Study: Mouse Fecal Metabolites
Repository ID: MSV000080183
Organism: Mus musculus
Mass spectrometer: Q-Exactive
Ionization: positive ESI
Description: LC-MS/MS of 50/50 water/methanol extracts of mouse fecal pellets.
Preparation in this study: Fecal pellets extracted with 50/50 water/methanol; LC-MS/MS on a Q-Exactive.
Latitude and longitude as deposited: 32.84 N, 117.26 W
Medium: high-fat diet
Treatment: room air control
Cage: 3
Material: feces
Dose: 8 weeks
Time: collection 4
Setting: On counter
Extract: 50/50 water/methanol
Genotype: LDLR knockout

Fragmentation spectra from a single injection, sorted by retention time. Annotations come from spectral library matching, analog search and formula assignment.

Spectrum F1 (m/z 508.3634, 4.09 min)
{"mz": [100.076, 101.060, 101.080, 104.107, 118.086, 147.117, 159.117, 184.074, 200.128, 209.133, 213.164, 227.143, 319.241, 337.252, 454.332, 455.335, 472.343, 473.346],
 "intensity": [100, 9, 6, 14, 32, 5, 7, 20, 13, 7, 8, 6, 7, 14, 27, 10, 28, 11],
 "ann": ["C5H10NO+", "C5H9O2+", "", "C5H14NO+", "C5H12NO2+", "C11H15+", "C12H15+", "", "C10H18NO3+", "C16H17+", "C16H21+", "C16H19O+", "", "", "C29H44NO3+", "", "C29H46NO4+", ""]}
Annotation: Likely formula C29H49NO6 ([M+H]+, ion C29H50NO6+). Likely class: Steroids and steroid derivatives. Estimated probability 0.92.

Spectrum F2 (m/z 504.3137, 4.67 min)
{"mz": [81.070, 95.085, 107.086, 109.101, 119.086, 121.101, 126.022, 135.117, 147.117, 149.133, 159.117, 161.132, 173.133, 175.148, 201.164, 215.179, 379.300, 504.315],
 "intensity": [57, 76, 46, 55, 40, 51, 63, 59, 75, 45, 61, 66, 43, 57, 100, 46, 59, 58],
 "ann": ["C6H9+", "C7H11+", "C8H11+", "C8H13+", "C9H11+", "C9H13+", "C2H8NO3S+", "C10H15+", "C11H15+", "C11H17+", "C12H15+", "C12H17+", "C13H17+", "C13H19+", "C15H21+", "C16H23+", "", "C29H46NO4S+ (precursor)"]}
Annotation: Ion formula C29H46NO4S+; adduct and structure open. This ion alone may not settle the call. Estimated probability 0.94.

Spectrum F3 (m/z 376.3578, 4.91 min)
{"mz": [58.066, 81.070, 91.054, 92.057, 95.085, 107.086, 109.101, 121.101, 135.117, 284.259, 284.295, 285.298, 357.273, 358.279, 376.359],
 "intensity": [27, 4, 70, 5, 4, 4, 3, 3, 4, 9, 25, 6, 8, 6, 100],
 "ann": ["C3H8N+", "C6H9+", "C7H7+", "", "C7H11+", "C8H11+", "C8H13+", "C9H13+", "C10H15+", "", "C18H38NO+", "", "", "", "C25H46NO+ (precursor)"]}
Annotation: Ion formula C25H46NO+; adduct and structure open. Estimated probability 0.98.

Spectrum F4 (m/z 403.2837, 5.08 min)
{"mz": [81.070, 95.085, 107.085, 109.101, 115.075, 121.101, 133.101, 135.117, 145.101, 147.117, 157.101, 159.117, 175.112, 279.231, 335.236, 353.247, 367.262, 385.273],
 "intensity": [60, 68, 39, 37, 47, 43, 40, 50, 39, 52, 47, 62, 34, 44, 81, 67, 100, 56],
 "ann": ["", "C7H11+", "C8H11+", "", "C6H11O2+", "C9H13+", "C10H13+", "C10H15+", "C11H13+", "C11H15+", "C12H13+", "C12H15+", "C12H15O+", "", "C24H31O+", "C24H33O2+", "C25H35O2+", "C25H37O3+"]}
Annotation: C25H38O4, [M+H]+: COC(=O)CCC(C)C1CCC2C3CC(=O)C4CC(=O)CCC4(C)C3CCC12C or an isomer (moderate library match).

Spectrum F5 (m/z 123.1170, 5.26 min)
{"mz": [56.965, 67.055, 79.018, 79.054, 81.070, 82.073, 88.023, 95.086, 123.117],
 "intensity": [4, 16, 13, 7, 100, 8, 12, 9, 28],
 "ann": ["", "C5H7+", "", "C6H7+", "C6H9+", "", "", "C7H11+", "C9H15+ (precursor)"]}
Annotation: Ion formula C9H15+; adduct and structure open. Estimated probability 1.00.

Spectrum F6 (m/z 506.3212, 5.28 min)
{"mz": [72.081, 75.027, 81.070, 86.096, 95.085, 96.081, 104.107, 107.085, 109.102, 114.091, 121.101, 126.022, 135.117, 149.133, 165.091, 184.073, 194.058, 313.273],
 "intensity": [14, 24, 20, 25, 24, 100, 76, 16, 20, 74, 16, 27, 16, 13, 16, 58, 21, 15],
 "ann": ["C4H10N+", "", "C6H9+", "C5H12N+", "C7H11+", "C6H10N+", "C5H14NO+", "C8H11+", "C8H13+", "C6H12NO+", "C9H13+", "", "C10H15+", "C11H17+", "C10H13O2+", "C5H15NO4P+", "C6H13NO4P+", "C19H37O3+"]}
Annotation: Fragments are those of a lysophosphatidylcholine. Mass fits LPC 17:2, C25H48NO7P, as [M+H]+.

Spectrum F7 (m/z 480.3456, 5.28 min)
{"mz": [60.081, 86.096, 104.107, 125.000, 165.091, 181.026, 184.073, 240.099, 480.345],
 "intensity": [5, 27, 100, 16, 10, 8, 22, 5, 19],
 "ann": ["C3H10N+", "C5H12N+", "C5H14NO+", "C2H6O4P+", "C10H13O2+", "C5H10O5P+", "C5H15NO4P+", "C8H19NO5P+", "C24H51NO6P+ (precursor)"]}
Annotation: Ion formula C24H51NO6P+; adduct and structure open. Likely class: Glycerophospholipids. Estimated probability 1.00.

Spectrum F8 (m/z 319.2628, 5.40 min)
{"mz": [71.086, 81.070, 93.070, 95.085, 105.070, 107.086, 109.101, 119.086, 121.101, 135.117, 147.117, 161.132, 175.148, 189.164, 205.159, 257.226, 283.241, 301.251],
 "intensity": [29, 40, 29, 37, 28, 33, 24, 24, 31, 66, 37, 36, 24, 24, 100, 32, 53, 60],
 "ann": ["C5H11+", "C6H9+", "C7H9+", "C7H11+", "C8H9+", "C8H11+", "C8H13+", "C9H11+", "C9H13+", "C10H15+", "C11H15+", "C12H17+", "C13H19+", "C14H21+", "C14H21O+", "C19H29+", "C21H31+", "C21H33O+"]}
Annotation: Likely formula C21H34O2 ([M+H]+, ion C21H35O2+). Estimated probability 0.76.
Structure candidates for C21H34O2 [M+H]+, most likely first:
3alpha-hydroxy-5alpha-pregnan-20-one, CC(=O)C1CCC2C3CCC4CC(O)CCC4(C)C3CCC12C: 23%
CC12CCC3C(CCC4CC(O)CCC43C)C1CCC2C=CO (in silico): 5%
none of these: 72%

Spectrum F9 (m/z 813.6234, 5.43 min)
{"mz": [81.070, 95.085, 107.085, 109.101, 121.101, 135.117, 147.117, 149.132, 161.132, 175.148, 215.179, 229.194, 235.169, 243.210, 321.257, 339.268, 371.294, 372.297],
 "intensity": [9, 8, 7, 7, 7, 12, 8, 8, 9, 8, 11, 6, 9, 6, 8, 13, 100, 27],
 "ann": ["C6H9+", "C7H11+", "C8H11+", "C8H13+", "C9H13+", "C10H15+", "C11H15+", "C11H17+", "C12H17+", "C13H19+", "C16H23+", "C17H25+", "C15H23O2+", "C18H27+", "C24H33+", "C24H35O+", "C25H39O2+", ""]}
Annotation: Ion formula C50H85O8+; adduct and structure open. Likely class: Steroids and steroid derivatives. Estimated probability 1.00.
Structure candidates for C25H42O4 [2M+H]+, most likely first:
COC(=O)CCC(C)C1CCC2C3CC(O)C4CC(O)CCC4(C)C3CCC12C: 21%
COC(=O)CCC(C)C1CCC2C3C(O)CC4CC(O)CCC4(C)C3CCC12C: 14%
Methyl Deoxycholate, COC(=O)CCC(C)C1CCC2C3CCC4CC(O)CCC4(C)C3CC(O)C12C: 4%
COC(=O)CCC(C)C1CCC2C3CCC4CC(O)CCC4(C)C3C(O)CC12C: 4%
COC(=O)CCC(C)C1CCC2C3CCC4(O)CC(O)CCC4(C)C3CCC12C: 3%
none of these: 54%

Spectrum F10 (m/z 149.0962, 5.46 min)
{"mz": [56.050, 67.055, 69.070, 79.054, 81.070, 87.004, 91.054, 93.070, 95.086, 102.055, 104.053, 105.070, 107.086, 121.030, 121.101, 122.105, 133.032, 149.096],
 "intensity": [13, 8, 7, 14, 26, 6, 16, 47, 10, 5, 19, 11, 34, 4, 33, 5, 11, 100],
 "ann": ["", "C5H7+", "C5H9+", "C6H7+", "C6H9+", "", "C7H7+", "C7H9+", "C7H11+", "", "", "C8H9+", "C8H11+", "", "C9H13+", "", "", "C10H13O+ (precursor)"]}
Annotation: Ion formula C10H13O+; adduct and structure open. Estimated probability 1.00.

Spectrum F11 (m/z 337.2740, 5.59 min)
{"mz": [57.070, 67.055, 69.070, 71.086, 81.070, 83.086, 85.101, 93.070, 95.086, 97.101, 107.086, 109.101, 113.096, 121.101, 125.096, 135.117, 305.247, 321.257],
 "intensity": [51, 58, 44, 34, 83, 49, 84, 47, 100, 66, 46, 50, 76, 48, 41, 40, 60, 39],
 "ann": ["C4H9+", "C5H7+", "C5H9+", "C5H11+", "C6H9+", "C6H11+", "C6H13+", "C7H9+", "C7H11+", "C7H13+", "C8H11+", "C8H13+", "C7H13O+", "C9H13+", "C8H13O+", "C10H15+", "C20H33O2+", ""]}
Annotation: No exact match. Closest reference: FA 18:1;O methyl ester ([M+H-H2O]+ 295.2632), shifted by +42.0106 (+C2H2O). That gives C21H37O3+. The formula is firmer than the structure.

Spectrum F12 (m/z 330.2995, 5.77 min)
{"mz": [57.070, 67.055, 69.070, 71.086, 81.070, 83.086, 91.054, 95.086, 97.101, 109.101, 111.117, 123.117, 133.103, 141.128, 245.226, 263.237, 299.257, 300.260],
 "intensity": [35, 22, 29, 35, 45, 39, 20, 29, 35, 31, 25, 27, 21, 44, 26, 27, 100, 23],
 "ann": ["C4H9+", "C5H7+", "C5H9+", "C5H11+", "C6H9+", "C6H11+", "C7H7+", "C7H11+", "C7H13+", "C8H13+", "C8H15+", "C9H15+", "", "C9H17O+", "C18H29+", "C18H31O+", "C18H35O3+", ""]}
Annotation: Likely formula C19H36O3 ([M+NH4]+, ion C19H40NO3+). Estimated probability 0.88.

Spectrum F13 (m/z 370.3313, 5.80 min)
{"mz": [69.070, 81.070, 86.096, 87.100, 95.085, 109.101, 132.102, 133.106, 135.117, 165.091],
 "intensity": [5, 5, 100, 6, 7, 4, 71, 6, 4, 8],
 "ann": ["C5H9+", "C6H9+", "C5H12N+", "", "C7H11+", "C8H13+", "C6H14NO2+", "", "C10H15+", "C10H13O2+"]}
Annotation: Likely formula C22H43NO3 ([M+H]+, ion C22H44NO3+). Likely class: Carboxylic acids and derivatives. Estimated probability 0.97.
Structure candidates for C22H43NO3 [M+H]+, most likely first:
Leu-C16:0, CCCCCCCCCCCCCCCC(=O)NC(CC(C)C)C(=O)O: 30%
N-Palmitoyl isoleucine, CCCCCCCCCCCCCCCC(=O)NC(C(=O)O)C(C)CC: 9%
none of these: 61%
